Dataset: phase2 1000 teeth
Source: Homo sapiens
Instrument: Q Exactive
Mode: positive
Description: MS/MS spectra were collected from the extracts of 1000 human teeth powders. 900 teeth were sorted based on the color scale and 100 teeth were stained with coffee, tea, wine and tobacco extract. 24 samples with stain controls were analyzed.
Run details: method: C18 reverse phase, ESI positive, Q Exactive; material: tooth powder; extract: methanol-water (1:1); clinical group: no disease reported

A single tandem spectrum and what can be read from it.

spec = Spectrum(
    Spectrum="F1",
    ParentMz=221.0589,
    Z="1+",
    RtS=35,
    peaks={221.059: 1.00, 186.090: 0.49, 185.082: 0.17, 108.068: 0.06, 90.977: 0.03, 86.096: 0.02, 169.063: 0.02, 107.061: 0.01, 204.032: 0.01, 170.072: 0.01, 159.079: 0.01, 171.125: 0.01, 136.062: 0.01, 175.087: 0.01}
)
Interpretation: Tentative composition C10H10ClN4+.
Assigned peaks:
m/z 108.068 C6H8N2+•
m/z 185.082 C10H9N4+ loss of HCl
m/z 186.090 C10H10N4+•
m/z 221.059 precursor
